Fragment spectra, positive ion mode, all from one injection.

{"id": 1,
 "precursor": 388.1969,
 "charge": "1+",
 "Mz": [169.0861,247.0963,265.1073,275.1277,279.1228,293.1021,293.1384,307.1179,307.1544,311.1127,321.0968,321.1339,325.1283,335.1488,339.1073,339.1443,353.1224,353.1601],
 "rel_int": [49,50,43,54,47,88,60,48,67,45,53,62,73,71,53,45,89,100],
 "label": ["C9H13O3+","","","C16H19O4+ (loss of C2H11NO4)","C15H19O5+ (loss of C3H11NO3)","C15H17O6+ (loss of C3H13NO2)","C16H21O5+ (loss of C2H9NO3)","C16H19O6+ (loss of C2H11NO2)","C17H23O5+ (loss of CH7NO3)","C15H19O7+ (loss of C3H11NO)","","C17H21O6+ (loss of CH9NO2)","C16H21O7+ (loss of C2H9NO)","C18H23O6+ (loss of 2 H2O + NH3)","","C17H23O7+ (loss of CH7NO)","","C18H25O7+ (loss of H2O + NH3)"]}
Assignment: C18H30NO8+; most likely C18H26O8 as [M+NH4]+. No structure assigned. tR 350 s.

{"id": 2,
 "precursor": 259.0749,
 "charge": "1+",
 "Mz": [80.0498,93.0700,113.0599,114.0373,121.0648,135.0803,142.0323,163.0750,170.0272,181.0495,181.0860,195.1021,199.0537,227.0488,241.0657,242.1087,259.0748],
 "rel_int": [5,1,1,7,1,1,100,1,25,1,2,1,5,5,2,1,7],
 "label": ["C5H6N+ (loss of C5H9NO4S)","","","C5H8NS+ (loss of C5H7NO4)","","","C6H8NOS+ (loss of C4H7NO3)","","C7H8NO2S+ (loss of C3H7NO2)","","","","C8H11N2O2S+ (loss of C2H4O2)","C9H11N2O3S+ (loss of CH4O)","","","precursor"]}
Assignment: C10H15N2O4S+; most likely C10H14N2O4S as [M+H]+. No structure assigned. Likely class: Carboxylic acids and derivatives. tR 243 s.

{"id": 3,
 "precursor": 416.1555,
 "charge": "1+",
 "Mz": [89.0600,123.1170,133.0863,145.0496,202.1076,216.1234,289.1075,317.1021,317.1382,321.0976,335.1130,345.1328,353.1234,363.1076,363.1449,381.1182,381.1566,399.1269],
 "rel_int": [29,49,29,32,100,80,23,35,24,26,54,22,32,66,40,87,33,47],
 "label": ["C4H9O2+","C9H15+","C6H13O3+","C6H9O4+","C9H16NO4+","C10H18NO4+","C16H17O5+ (loss of C2H9NO5)","C17H17O6+ (loss of CH9NO4)","","C16H17O7+ (loss of C2H9NO3)","C17H19O7+ (loss of CH7NO3)","","C17H21O8+ (loss of CH5NO2)","C18H19O8+ (loss of 2 H2O + NH3)","","C18H21O9+ (loss of H2O + NH3)","",""]}
Assignment: The ion is C18H26NO10+. tR 242 s.

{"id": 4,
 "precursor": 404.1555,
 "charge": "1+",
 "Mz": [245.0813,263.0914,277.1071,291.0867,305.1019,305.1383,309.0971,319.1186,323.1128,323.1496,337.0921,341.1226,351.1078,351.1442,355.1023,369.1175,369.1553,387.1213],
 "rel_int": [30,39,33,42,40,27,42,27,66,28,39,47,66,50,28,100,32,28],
 "label": ["C14H13O4+ (loss of C3H13NO6)","C14H15O5+ (loss of C3H11NO5)","C15H17O5+ (loss of C2H9NO5)","C15H15O6+ (loss of C2H11NO4)","C16H17O6+ (loss of CH9NO4)","","C15H17O7+ (loss of C2H9NO3)","","C16H19O7+ (loss of CH7NO3)","","C16H17O8+ (loss of CH9NO2)","C16H21O8+ (loss of CH5NO2)","C17H19O8+ (loss of 2 H2O + NH3)","","C16H19O9+ (loss of CH7NO)","C17H21O9+ (loss of H2O + NH3)","",""]}
Assignment: C17H26NO10+; most likely C17H22O10 as [M+NH4]+. No structure assigned. tR 280 s.

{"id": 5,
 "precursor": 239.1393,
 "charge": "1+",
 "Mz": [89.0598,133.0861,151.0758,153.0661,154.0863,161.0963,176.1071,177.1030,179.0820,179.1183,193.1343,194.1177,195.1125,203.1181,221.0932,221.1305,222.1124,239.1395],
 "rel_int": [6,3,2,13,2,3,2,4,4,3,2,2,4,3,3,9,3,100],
 "label": ["","","C9H11O2+ (loss of C3H8N2O)","C7H9N2O2+ (loss of C5H10O)","C8H12NO2+ (loss of C4H7NO)","C11H13O+ (loss of CH6N2O2)","C11H14NO+ (loss of CH5NO2)","C10H13N2O+ (loss of C2H6O2)","C9H11N2O2+ (loss of C3H8O)","C10H15N2O+ (loss of C2H4O2)","C11H17N2O+ (loss of CH2O2)","C11H16NO2+ (loss of CH3NO)","C10H15N2O2+ (loss of C2H4O)","C12H15N2O+ (loss of 2 H2O)","","","C12H16NO3+ (loss of NH3)","precursor"]}
Assignment: The ion is C12H19N2O3+. tR 204 s.

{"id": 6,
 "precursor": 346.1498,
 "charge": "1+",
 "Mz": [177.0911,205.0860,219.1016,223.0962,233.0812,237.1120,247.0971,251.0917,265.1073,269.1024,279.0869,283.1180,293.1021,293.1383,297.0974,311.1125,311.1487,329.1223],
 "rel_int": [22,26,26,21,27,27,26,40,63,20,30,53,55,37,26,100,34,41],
 "label": ["C11H13O2+ (loss of C4H11NO6)","C12H13O3+ (loss of C3H11NO5)","C13H15O3+ (loss of C2H9NO5)","C12H15O4+ (loss of C3H9NO4)","C13H13O4+ (loss of C2H11NO4)","C13H17O4+ (loss of C2H7NO4)","C14H15O4+ (loss of CH9NO4)","C13H15O5+ (loss of C2H9NO3)","C14H17O5+ (loss of CH7NO3)","C13H17O6+ (loss of C2H7NO2)","C14H15O6+ (loss of CH9NO2)","C14H19O6+ (loss of CH5NO2)","C15H17O6+ (loss of 2 H2O + NH3)","","C14H17O7+ (loss of CH7NO)","C15H19O7+ (loss of H2O + NH3)","",""]}
Assignment: C15H24NO8+; most likely C15H20O8 as [M+NH4]+. No structure assigned. tR 281 s.

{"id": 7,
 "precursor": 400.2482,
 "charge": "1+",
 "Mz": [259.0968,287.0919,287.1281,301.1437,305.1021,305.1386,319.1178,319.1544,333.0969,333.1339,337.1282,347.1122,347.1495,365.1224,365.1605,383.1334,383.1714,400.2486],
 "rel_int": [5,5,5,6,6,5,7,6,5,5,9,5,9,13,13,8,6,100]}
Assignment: No confident match or formula. tR 322 s.

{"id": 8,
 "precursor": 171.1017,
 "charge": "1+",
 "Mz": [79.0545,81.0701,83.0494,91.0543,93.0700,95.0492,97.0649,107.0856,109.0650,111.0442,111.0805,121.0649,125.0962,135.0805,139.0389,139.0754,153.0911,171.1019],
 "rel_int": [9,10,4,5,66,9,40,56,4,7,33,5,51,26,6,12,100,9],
 "label": ["C6H7+ (loss of C3H8O3)","C6H9+ (loss of C3H6O3)","","C7H7+ (loss of C2H8O3)","C7H9+ (loss of C2H6O3)","C6H7O+ (loss of C3H8O2)","","C8H11+ (loss of CH2O2 + H2O)","C7H9O+ (loss of C2H6O2)","C6H7O2+ (loss of C3H8O)","C7H11O+ (loss of C2H4O2)","","C8H13O+ (loss of CH2O2)","C9H11O+ (loss of 2 H2O)","","","C9H13O2+ (loss of H2O)","precursor"]}
Assignment: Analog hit: Terrein | CC=CC1=CC(=O)C(O)C1O | [M+H]+ | delta +16.0313 | +CH4. Likely C9H14O3, observed as [M+H]+. Treat the relationship as a lead only. tR 241 s.

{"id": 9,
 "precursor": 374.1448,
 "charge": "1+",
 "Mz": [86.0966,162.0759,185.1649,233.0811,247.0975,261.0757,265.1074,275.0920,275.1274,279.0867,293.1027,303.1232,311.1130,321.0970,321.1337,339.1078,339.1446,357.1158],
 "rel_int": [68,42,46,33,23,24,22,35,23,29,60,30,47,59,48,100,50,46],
 "label": ["","C6H12NO4+","","C13H13O4+ (loss of C3H11NO5)","C14H15O4+ (loss of C2H9NO5)","C14H13O5+ (loss of C2H11NO4)","C14H17O5+ (loss of C2H7NO4)","C15H15O5+ (loss of CH9NO4)","","C14H15O6+ (loss of C2H9NO3)","C15H17O6+ (loss of CH7NO3)","","C15H19O7+ (loss of CH5NO2)","C16H17O7+ (loss of 2 H2O + NH3)","","C16H19O8+ (loss of H2O + NH3)","",""]}
Assignment: The ion is C16H24NO9+. tR 242 s.

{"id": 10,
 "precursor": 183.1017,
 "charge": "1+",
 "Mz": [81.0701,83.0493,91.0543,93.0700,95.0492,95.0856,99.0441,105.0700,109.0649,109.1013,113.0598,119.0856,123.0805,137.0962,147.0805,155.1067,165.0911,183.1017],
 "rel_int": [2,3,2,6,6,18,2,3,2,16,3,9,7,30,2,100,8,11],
 "label": ["C6H9+ (loss of C4H6O3)","","","C7H9+ (loss of C3H6O3)","","C7H11+ (loss of C3H4O3)","C5H7O2+ (loss of C5H8O)","C8H9+ (loss of C2H6O3)","C7H9O+ (loss of C3H6O2)","C8H13+ (loss of C2H2O3)","C6H9O2+ (loss of C4H6O)","","C8H11O+ (loss of C2H4O2)","","","C9H15O2+ (loss of CO)","C10H13O2+ (loss of H2O)","precursor"]}
Assignment: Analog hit: Safranal | CC1=C(C=O)C(C)(C)CC=C1 | [M+H]+ | delta +31.9898 | +O2. Formula C10H14O3, [M+H]+. Probably two more oxygens; the site is not known. The formula is firmer than the structure. tR 393 s.

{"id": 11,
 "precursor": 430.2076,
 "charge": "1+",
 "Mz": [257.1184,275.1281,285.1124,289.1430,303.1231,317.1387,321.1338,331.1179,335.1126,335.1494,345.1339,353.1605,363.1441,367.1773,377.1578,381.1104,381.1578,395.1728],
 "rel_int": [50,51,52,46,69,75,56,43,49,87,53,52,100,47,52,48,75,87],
 "label": ["","","C17H17O4+ (loss of C3H15NO5)","C17H21O4+ (loss of C3H11NO5)","C17H19O5+ (loss of C3H13NO4)","C18H21O5+ (loss of C2H11NO4)","C17H21O6+ (loss of C3H11NO3)","C18H19O6+ (loss of C2H13NO3)","C17H19O7+ (loss of C3H13NO2)","C18H23O6+ (loss of C2H9NO3)","C19H21O6+ (loss of CH11NO3)","C18H25O7+ (loss of C2H7NO2)","C19H23O7+ (loss of CH9NO2)","","","","",""]}
Assignment: C20H32NO9+; most likely C20H28O9 as [M+NH4]+. No structure assigned. tR 405 s.

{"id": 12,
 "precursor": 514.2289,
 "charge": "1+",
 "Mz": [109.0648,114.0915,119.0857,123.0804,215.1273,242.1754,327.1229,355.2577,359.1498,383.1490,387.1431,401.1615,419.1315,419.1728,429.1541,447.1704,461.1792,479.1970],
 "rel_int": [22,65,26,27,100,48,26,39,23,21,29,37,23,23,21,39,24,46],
 "label": ["C7H9O+","","C9H11+","C8H11O+","C11H19O4+","C13H24NO3+","","","","C22H23O6+ (loss of C2H13NO5)","","","","","C23H25O8+ (loss of CH11NO3)","","",""]}
Assignment: The ion is C24H36NO11+. tR 387 s.

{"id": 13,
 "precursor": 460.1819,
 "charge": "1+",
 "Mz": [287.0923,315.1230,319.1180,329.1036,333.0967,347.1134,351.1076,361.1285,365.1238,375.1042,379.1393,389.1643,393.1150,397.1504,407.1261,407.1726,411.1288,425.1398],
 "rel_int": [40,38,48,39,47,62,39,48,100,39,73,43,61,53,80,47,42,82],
 "label": ["","C18H19O5+ (loss of C2H11NO6)","C17H19O6+ (loss of C3H11NO5)","","C17H17O7+ (loss of C3H13NO4)","C18H19O7+ (loss of C2H11NO4)","C17H19O8+ (loss of C3H11NO3)","C19H21O7+ (loss of CH9NO4)","C18H21O8+ (loss of C2H9NO3)","","C19H23O8+ (loss of CH7NO3)","","","C19H25O9+ (loss of CH5NO2)","","","C19H23O10+ (loss of CH7NO)",""]}
Assignment: C20H30NO11+; most likely C20H26O11 as [M+NH4]+. No structure assigned. tR 313 s.

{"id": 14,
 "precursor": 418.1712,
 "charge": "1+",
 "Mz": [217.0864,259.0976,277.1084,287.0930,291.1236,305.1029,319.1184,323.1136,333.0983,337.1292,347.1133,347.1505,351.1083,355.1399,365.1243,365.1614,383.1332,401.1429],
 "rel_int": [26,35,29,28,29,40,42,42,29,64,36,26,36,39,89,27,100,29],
 "label": ["C13H13O3+","C15H15O4+ (loss of C3H13NO6)","","","C16H19O5+ (loss of C2H9NO5)","C16H17O6+ (loss of C2H11NO4)","C17H19O6+ (loss of CH9NO4)","C16H19O7+ (loss of C2H9NO3)","","C17H21O7+ (loss of CH7NO3)","C18H19O7+ (loss of H9NO3)","","C17H19O8+ (loss of CH9NO2)","C17H23O8+ (loss of CH5NO2)","C18H21O8+ (loss of 2 H2O + NH3)","","C18H23O9+ (loss of H2O + NH3)",""]}
Assignment: C18H28NO10+; most likely C18H24O10 as [M+NH4]+. No structure assigned. tR 279 s.

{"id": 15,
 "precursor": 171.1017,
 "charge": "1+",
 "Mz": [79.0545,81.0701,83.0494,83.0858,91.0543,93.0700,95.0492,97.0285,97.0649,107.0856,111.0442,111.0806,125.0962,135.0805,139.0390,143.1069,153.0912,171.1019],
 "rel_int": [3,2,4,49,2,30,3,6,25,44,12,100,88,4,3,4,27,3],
 "label": ["C6H7+ (loss of C3H8O3)","C6H9+ (loss of C3H6O3)","","C6H11+ (loss of C3H4O3)","C7H7+ (loss of C2H8O3)","C7H9+ (loss of C2H6O3)","","","","C8H11+ (loss of CH2O2 + H2O)","","C7H11O+ (loss of C2H4O2)","C8H13O+ (loss of CH2O2)","C9H11O+ (loss of 2 H2O)","","","C9H13O2+ (loss of H2O)","precursor"]}
Assignment: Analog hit: 3-phenyllactic acid | O=C(O)C(O)Cc1ccccc1 | [M+H]+ | delta +4.0313 | +H4. Formula C9H14O3, [M+H]+. Reads as four more hydrogens. The scaffold is a hypothesis. tR 285 s.

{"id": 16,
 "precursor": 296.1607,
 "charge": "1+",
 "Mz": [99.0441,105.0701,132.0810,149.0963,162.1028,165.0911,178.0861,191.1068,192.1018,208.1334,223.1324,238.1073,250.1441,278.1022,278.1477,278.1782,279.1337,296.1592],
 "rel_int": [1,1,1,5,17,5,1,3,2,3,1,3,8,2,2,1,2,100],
 "label": ["C5H7O2+ (loss of C9H15N3O2)","C8H9+ (loss of C6H13N3O4)","C9H10N+ (loss of C5H12N2O4)","C10H13O+ (loss of C4H9N3O3)","C9H12N3+ (loss of C5H10O4)","C10H13O2+ (loss of C4H9N3O2)","C10H12NO2+ (loss of C4H10N2O2)","C12H15O2+ (loss of C2H7N3O2)","C11H14NO2+ (loss of C3H8N2O2)","C12H18NO2+ (loss of C2H4N2O2)","C13H19O3+ (loss of CH3N3O)","C12H16NO4+ (loss of C2H6N2)","","","","","C14H19N2O4+ (loss of NH3)","precursor"]}
Assignment: Best ion formula, uncertain: C14H22N3O4+. Another ion of the same compound would help confirm this. tR 219 s.

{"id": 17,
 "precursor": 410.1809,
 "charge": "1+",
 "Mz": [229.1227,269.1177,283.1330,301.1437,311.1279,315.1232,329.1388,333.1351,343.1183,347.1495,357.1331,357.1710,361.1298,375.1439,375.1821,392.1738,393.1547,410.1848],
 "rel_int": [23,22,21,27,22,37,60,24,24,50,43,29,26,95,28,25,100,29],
 "label": ["C15H17O2+ (loss of C5H11NO6)","C17H17O3+ (loss of C3H11NO5)","C18H19O3+ (loss of C2H9NO5)","C18H21O4+ (loss of C2H7NO4)","C19H19O4+ (loss of CH9NO4)","C18H19O5+ (loss of C2H9NO3)","C19H21O5+ (loss of CH7NO3)","","C19H19O6+ (loss of CH9NO2)","C19H23O6+ (loss of CH5NO2)","C20H21O6+ (loss of 2 H2O + NH3)","","","C20H23O7+ (loss of H2O + NH3)","","","C20H25O8+ (loss of NH3)","precursor"]}
Assignment: The ion is C20H28NO8+. tR 331 s.

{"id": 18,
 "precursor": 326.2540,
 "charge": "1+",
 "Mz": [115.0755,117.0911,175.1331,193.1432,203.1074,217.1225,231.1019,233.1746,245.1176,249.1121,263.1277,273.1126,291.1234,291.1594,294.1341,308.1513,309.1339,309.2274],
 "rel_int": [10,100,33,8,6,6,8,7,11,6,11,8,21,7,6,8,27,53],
 "label": ["C6H11O2+","C6H13O2+","C9H19O3+ (loss of C6H17NO3)","C9H21O4+ (loss of C6H15NO2)","","","","C12H25O4+ (loss of C3H11NO2)","","","","","","","","","","C15H33O6+ (loss of NH3)"]}
Assignment: C15H36NO6+; most likely C15H32O6 as [M+NH4]+. No structure assigned. Likely class: Organooxygen compounds. tR 333 s.

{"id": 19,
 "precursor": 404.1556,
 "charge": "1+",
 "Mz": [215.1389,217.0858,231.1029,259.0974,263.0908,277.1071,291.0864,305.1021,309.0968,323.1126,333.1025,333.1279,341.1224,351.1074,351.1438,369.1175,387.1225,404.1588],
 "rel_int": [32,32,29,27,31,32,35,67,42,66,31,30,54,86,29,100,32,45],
 "label": ["","C13H13O3+ (loss of C4H13NO7)","","C15H15O4+ (loss of C2H11NO6)","C14H15O5+ (loss of C3H11NO5)","C15H17O5+ (loss of C2H9NO5)","C15H15O6+ (loss of C2H11NO4)","C16H17O6+ (loss of CH9NO4)","C15H17O7+ (loss of C2H9NO3)","C16H19O7+ (loss of CH7NO3)","","","","C17H19O8+ (loss of 2 H2O + NH3)","","C17H21O9+ (loss of H2O + NH3)","","precursor"]}
Assignment: The ion is C17H26NO10+. tR 240 s.

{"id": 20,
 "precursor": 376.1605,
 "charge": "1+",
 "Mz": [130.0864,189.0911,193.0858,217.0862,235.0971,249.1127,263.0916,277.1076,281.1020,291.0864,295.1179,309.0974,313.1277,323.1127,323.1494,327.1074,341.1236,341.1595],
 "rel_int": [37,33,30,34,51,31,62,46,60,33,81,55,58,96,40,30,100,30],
 "label": ["","C12H13O2+ (loss of C4H13NO7)","C11H13O3+ (loss of C5H13NO6)","C13H13O3+ (loss of C3H13NO6)","C13H15O4+ (loss of C3H11NO5)","C14H17O4+ (loss of C2H9NO5)","C14H15O5+ (loss of C2H11NO4)","C15H17O5+ (loss of CH9NO4)","C14H17O6+ (loss of C2H9NO3)","C15H15O6+ (loss of CH11NO3)","C15H19O6+ (loss of CH7NO3)","C15H17O7+ (loss of CH9NO2)","C15H21O7+ (loss of CH5NO2)","C16H19O7+ (loss of 2 H2O + NH3)","","C15H19O8+ (loss of CH7NO)","C16H21O8+ (loss of H2O + NH3)",""]}
Assignment: The ion is C16H26NO9+. tR 281 s.

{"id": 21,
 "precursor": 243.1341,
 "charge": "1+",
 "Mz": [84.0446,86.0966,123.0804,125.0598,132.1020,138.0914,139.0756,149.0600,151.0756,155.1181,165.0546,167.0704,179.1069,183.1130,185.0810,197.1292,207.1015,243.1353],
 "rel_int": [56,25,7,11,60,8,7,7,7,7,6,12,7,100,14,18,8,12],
 "label": ["C4H6NO+ (loss of C7H13NO3)","C5H12N+ (loss of C6H7NO4)","C8H11O+ (loss of C3H8N2O3)","C7H9O2+ (loss of C4H10N2O2)","C6H14NO2+ (loss of C5H5NO2)","C8H12NO+ (loss of C3H7NO3)","C8H11O2+ (loss of C3H8N2O2)","C9H9O2+ (loss of C2H10N2O2)","C9H11O2+ (loss of C2H8N2O2)","C8H15N2O+ (loss of C3H4O3)","C9H9O3+ (loss of C2H10N2O)","C9H11O3+ (loss of C2H8N2O)","","C9H15N2O2+ (loss of C2H4O2)","C9H13O4+ (loss of C2H6N2)","C10H17N2O2+ (loss of CH2O2)","","precursor"]}
Assignment: The ion is C11H19N2O4+. Likely class: Carboxylic acids and derivatives. tR 252 s.

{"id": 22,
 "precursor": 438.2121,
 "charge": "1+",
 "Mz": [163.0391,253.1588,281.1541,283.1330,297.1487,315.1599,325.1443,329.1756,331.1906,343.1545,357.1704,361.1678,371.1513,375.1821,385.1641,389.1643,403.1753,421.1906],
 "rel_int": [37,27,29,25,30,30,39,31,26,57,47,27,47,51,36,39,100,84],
 "label": ["C9H7O3+","C18H21O+ (loss of C4H11NO7)","C19H21O2+ (loss of C3H11NO6)","","C19H21O3+ (loss of C3H11NO5)","C19H23O4+ (loss of C3H9NO4)","C20H21O4+ (loss of C2H11NO4)","C20H25O4+ (loss of C2H7NO4)","C20H27O4+ (loss of C2H5NO4)","C20H23O5+ (loss of C2H9NO3)","C21H25O5+ (loss of CH7NO3)","","","","C22H25O6+ (loss of 2 H2O + NH3)","","C22H27O7+ (loss of H2O + NH3)",""]}
Assignment: C22H32NO8+; most likely C22H28O8 as [M+NH4]+. No structure assigned. Likely class: Prenol lipids. tR 409 s.

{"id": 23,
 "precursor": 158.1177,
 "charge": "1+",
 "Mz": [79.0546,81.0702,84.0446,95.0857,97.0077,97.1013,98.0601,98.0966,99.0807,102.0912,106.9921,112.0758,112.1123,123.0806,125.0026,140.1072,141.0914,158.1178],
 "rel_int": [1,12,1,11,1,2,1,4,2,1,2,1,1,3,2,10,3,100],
 "label": ["C6H7+ (loss of C2H9NO2)","C6H9+ (loss of C2H7NO2)","C4H6NO+ (loss of C4H10O)","C7H11+ (loss of CH5NO2)","","C7H13+ (loss of CH3NO2)","C5H8NO+ (loss of C3H8O)","C6H12N+ (loss of C2H4O2)","C6H11O+ (loss of C2H5NO)","C5H12NO+ (loss of C3H4O)","","C6H10NO+ (loss of C2H6O)","C7H14N+ (loss of CH2O2)","C8H11O+ (loss of H2O + NH3)","","C8H14NO+ (loss of H2O)","C8H13O2+ (loss of NH3)","precursor"]}
Assignment: The ion is C8H16NO2+. tR 229 s.

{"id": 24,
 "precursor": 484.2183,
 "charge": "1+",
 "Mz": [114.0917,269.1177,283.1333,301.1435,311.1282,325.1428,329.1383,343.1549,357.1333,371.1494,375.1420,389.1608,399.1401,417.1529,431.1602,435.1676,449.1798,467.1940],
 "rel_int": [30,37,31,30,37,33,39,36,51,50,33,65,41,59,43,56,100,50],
 "label": ["","","","C18H21O4+ (loss of C5H13NO6)","","","","C20H23O5+ (loss of C3H11NO5)","C20H21O6+ (loss of C3H13NO4)","C21H23O6+ (loss of C2H11NO4)","","C21H25O7+ (loss of C2H9NO3)","","","","","C23H29O9+ (loss of H2O + NH3)",""]}
Assignment: The ion is C23H34NO10+. tR 402 s.

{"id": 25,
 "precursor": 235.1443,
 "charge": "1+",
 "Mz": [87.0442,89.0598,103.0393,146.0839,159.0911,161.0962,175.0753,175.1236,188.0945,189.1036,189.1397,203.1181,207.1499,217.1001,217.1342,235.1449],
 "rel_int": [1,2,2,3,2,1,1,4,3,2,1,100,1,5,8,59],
 "label": ["","","","","","","","C11H15N2+ (loss of C2H4O2)","","","","C12H15N2O+ (loss of CH4O)","","","C13H17N2O+ (loss of H2O)","precursor"]}
Assignment: C13H19N2O2+; most likely C13H18N2O2 as [M+H]+. No structure assigned. tR 216 s.

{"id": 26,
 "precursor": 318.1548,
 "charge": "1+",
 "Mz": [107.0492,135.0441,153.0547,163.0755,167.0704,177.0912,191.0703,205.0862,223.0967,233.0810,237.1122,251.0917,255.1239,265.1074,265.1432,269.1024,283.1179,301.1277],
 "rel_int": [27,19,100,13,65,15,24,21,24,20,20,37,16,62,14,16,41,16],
 "label": ["C7H7O+","C8H7O2+ (loss of C6H17NO5)","C8H9O3+ (loss of C6H15NO4)","C10H11O2+ (loss of C4H13NO5)","C9H11O3+ (loss of C5H13NO4)","C11H13O2+ (loss of C3H11NO5)","C11H11O3+ (loss of C3H13NO4)","C12H13O3+ (loss of C2H11NO4)","C12H15O4+ (loss of C2H9NO3)","C13H13O4+ (loss of CH11NO3)","C13H17O4+ (loss of CH7NO3)","C13H15O5+ (loss of CH9NO2)","C13H19O5+ (loss of CH5NO2)","C14H17O5+ (loss of 2 H2O + NH3)","","C13H17O6+ (loss of CH7NO)","C14H19O6+ (loss of H2O + NH3)","C14H21O7+ (loss of NH3)"]}
Assignment: C14H24NO7+; most likely C14H20O7 as [M+NH4]+. No structure assigned. tR 294 s.

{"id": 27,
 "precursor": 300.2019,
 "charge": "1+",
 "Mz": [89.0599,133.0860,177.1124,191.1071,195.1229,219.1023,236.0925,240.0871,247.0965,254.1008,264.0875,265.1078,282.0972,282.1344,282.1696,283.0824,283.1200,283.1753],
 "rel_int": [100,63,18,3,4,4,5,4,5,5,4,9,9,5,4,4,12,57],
 "label": ["C4H9O2+","C6H13O3+ (loss of C6H17NO4)","","","C8H19O5+ (loss of C4H11NO2)","","","","","","","","","","","","","C12H27O7+ (loss of NH3)"]}
Assignment: The ion is C12H30NO7+. Another ion of the same compound would help confirm this. tR 214 s.

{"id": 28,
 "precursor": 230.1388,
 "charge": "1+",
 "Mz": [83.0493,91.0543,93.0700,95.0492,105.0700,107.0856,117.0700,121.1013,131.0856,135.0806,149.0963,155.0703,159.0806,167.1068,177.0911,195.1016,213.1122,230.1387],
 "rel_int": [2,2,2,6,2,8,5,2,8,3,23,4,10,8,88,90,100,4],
 "label": ["","C7H7+ (loss of C4H13NO4)","C7H9+ (loss of C4H11NO4)","C6H7O+ (loss of C5H13NO3)","C8H9+ (loss of C3H11NO4)","C8H11+ (loss of C3H9NO4)","C9H9+ (loss of C2H11NO4)","C9H13+ (loss of C2H7NO4)","C10H11+ (loss of CH9NO4)","C9H11O+ (loss of C2H9NO3)","C10H13O+ (loss of CH7NO3)","","C11H11O+ (loss of H9NO3)","C10H15O2+ (loss of CH5NO2)","C11H13O2+ (loss of 2 H2O + NH3)","C11H15O3+ (loss of H2O + NH3)","C11H17O4+ (loss of NH3)","precursor"]}
Assignment: Level 3: related to the [M+NH4]+ ion of Isolactarorufin, CC1(C)CC2C(C1)C(C)(O)C13CC1(COC3=O)C2O, with -C4H6 (-54.0470 Da). That gives C11H16O4 ([M+NH4]+). The scaffold is a hypothesis. tR 299 s.

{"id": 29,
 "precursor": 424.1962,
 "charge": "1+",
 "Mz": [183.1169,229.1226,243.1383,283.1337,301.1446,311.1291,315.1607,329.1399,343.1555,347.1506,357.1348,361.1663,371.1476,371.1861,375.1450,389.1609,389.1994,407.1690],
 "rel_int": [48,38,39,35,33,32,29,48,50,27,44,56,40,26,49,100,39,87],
 "label": ["C14H15+","C15H17O2+ (loss of C6H13NO6)","C16H19O2+ (loss of C5H11NO6)","C18H19O3+ (loss of C3H11NO5)","C18H21O4+ (loss of C3H9NO4)","C19H19O4+ (loss of C2H11NO4)","","","","","","","","","C20H23O7+ (loss of CH7NO)","C21H25O7+ (loss of H2O + NH3)","",""]}
Assignment: C21H30NO8+; most likely C21H26O8 as [M+NH4]+. No structure assigned. tR 395 s.

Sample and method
Source given for the study: environmental samples
Preparation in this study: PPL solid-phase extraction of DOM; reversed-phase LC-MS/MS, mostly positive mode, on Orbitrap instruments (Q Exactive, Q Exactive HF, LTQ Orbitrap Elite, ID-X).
Extract: PPL solid-phase extraction
Method: laboratory 1
Material: algae extract 5% in marine DOM
Dataset: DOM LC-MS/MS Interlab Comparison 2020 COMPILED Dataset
